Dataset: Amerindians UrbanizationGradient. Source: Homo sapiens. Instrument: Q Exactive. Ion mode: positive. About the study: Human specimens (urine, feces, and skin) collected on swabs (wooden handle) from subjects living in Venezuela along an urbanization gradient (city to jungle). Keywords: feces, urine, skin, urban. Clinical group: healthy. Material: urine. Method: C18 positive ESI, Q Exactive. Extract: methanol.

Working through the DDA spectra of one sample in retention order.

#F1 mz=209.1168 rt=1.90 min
above 60% of base peak: 135.0442 [C8H7O2+ (loss of C4H10O)] 149.0600 [C9H9O2+ (loss of C3H8O)]. 25-60%: 131.0493 [C9H7O+ (loss of C3H10O2)]. 5-25%: 93.0700 [C7H9+ (loss of C5H8O3)] 95.0493 [C6H7O+ (loss of C6H10O2)] 107.0493 [C7H7O+ (loss of C5H10O2)] 109.0649 [C7H9O+ (loss of C5H8O2)] 123.0442 [C7H7O2+ (loss of C5H10O)] 131.0857 [C10H11+ (loss of C2H6O3)] 145.1013 [C11H13+ (loss of CH2O2 + H2O)] 149.0964 [C10H13O+ (loss of C2H4O2)] 163.1120 [C11H15O+ (loss of CH2O2)] 191.1068 [C12H15O2+ (loss of H2O)] 209.1171 [C12H17O3+ precursor].
Annotation: The ion is C12H17O3+. (p = 0.92)

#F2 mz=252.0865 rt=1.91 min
above 60% of base peak: 177.0549 [C10H9O3+ (loss of C2H5NO2)]. 25-60%: 105.0337 [C7H5O+ (loss of C5H9NO4)] 145.0286 [C9H5O2+ (loss of C3H9NO3)]. 5-25%: 84.0446 [C4H6NO+ (loss of C8H8O4)] 130.0500 [C5H8NO3+ (loss of C7H6O2)]. below 5%: 88.0395 [C3H6NO2+ (loss of C9H8O3)] 91.0543 117.0336 121.0649 134.0449 146.0603 149.0599 178.0582 233.1180.
Annotation: The ion is C12H14NO5+. (p = 1.00)

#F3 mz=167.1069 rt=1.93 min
above 60% of base peak: 107.0856 [C8H11+ (loss of C2H4O2)]. 25-60%: 79.0545 [C6H7+ (loss of C4H8O2)] 93.0700 [C7H9+ (loss of C3H6O2)] 121.1013 [C9H13+ (loss of CH2O2)] 149.0963 [C10H13O+ (loss of H2O)]. 5-25%: 57.0340 [C3H5O+ (loss of C7H10O)] 81.0701 [C6H9+ (loss of C4H6O2)] 84.9599 105.0700 [C8H9+ (loss of C2H6O2)] 109.0649 [C7H9O+ (loss of C3H6O)] 123.0806 [C8H11O+ (loss of C2H4O)] 125.0962 [C8H13O+ (loss of C2H2O)] 131.0856 [C10H11+ (loss of 2 H2O)] 167.1068 [C10H15O2+ precursor].
Annotation: The ion is C10H15O2+. (p = 1.00)

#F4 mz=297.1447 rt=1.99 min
above 60% of base peak: 148.1122 [C10H14N+ (loss of C4H7NO5)] 175.1232 [C11H15N2+ (loss of C3H6O5)]. 25-60%: 82.0654 [C5H8N+] 84.0810 [C5H10N+] 122.0601 [C7H8NO+ (loss of C7H13NO4)] 128.0707 [C6H10NO2+ (loss of C8H11NO3)] 134.0965 [C9H12N+ (loss of C5H9NO5)] 164.1072 [C10H14NO+ (loss of C4H7NO4)] 191.1181 [C11H15N2O+ (loss of C3H6O4)] 192.1021 [C11H14NO2+ (loss of C3H7NO3)] 219.1134 [C12H15N2O2+ (loss of C2H6O3)] 237.1237 [C12H17N2O3+ (loss of C2H4O2)] 269.1495 [C13H21N2O4+ (loss of CO)] 279.1339 [C14H19N2O4+ (loss of H2O)].
Annotation: Ion C14H21N2O5+, likely [M+H]+ of C14H20N2O5; structure open. (p = 0.75).
Structure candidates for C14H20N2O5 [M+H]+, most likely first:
  0.07 CC(=O)NC(CCCCn1c(C=O)ccc1CO)C(=O)O (in silico)
  0.03 CC(=O)OCc1ccc(C=O)n1CCCCC(N)C(=O)O (in silico)
  0.90 not listed

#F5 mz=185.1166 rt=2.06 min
above 60% of base peak: 83.0857 [C6H11+ (loss of C4H6O3)] 109.0649 [C7H9O+ (loss of C3H8O2)]. 25-60%: 81.0701 [C6H9+ (loss of C4H8O3)] 107.0856 [C8H11+ (loss of C2H6O3)] 121.1013 [C9H13+ (loss of CH2O2 + H2O)] 149.0963 [C10H13O+ (loss of 2 H2O)]. 5-25%: 57.0340 [C3H5O+ (loss of C7H12O2)] 71.0495 [C4H7O+ (loss of C6H10O2)] 79.0545 [C6H7+ (loss of C4H10O3)] 93.0700 [C7H9+ (loss of C3H8O3)] 110.0682 111.0805 [C7H11O+ (loss of C3H6O2)] 126.0914 167.1069 [C10H15O2+ (loss of H2O)].
Annotation: The ion is C10H17O3+. (p = 1.00)

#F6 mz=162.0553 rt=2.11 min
above 60% of base peak: 118.0652 [C8H8N+ (loss of CO2)] 162.0552 [C9H8NO2+ precursor]. 5-25%: 116.0495 [C8H6N+ (loss of CH2O2)] 144.0446 [C9H6NO+ (loss of H2O)]. below 5%: 58.0657 91.0544 [C7H7+ (loss of C2HNO2)] 105.0337 109.0230 119.0687 130.0464 134.0602 [C8H8NO+ (loss of CO)] 139.0516 145.0320.
Annotation: Putatively Indole-3-carboxylic acid (C9H7NO2, [M+H]+): O=C(O)c1c[nH]c2ccccc12

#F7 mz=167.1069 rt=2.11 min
above 60% of base peak: 107.0856 [C8H11+ (loss of C2H4O2)]. 25-60%: 79.0545 [C6H7+ (loss of C4H8O2)] 93.0700 [C7H9+ (loss of C3H6O2)] 121.1013 [C9H13+ (loss of CH2O2)] 149.0963 [C10H13O+ (loss of H2O)]. 5-25%: 57.0341 [C3H5O+ (loss of C7H10O)] 67.0547 [C5H7+ (loss of C5H8O2)] 95.0492 [C6H7O+ (loss of C4H8O)] 105.0700 [C8H9+ (loss of C2H6O2)] 123.0806 [C8H11O+ (loss of C2H4O)] 131.0857 [C10H11+ (loss of 2 H2O)] 167.1069 [C10H15O2+ precursor]. below 5%: 81.0701 [C6H9+ (loss of C4H6O2)] 97.0649 [C6H9O+ (loss of C4H6O)].
Annotation: The ion is C10H15O2+. (p = 1.00)

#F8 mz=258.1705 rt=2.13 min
above 60% of base peak: 85.0286 [C4H5O2+ (loss of C9H19NO2)]. 25-60%: 199.0966 [C10H15O4+ (loss of C3H9N)] 258.1701 [C13H24NO4+ precursor]. 5-25%: 60.0813 [C3H10N+ (loss of C10H14O4)] 83.0858 [C6H11+ (loss of C7H13NO4)] 84.0446 [C4H6NO+ (loss of C9H18O3)] 97.0649 [C6H9O+ (loss of C7H15NO3)] 111.0805 [C7H11O+ (loss of C6H13NO3)] 115.0755 [C6H11O2+ (loss of C7H13NO2)] 130.0500 [C5H8NO3+ (loss of C8H16O)] 147.0764. below 5%: 69.0703 129.0658 135.0805.
Annotation: [M+H]+ of CAR 6:1, C13H23NO4 (rule-based lipid annotation).
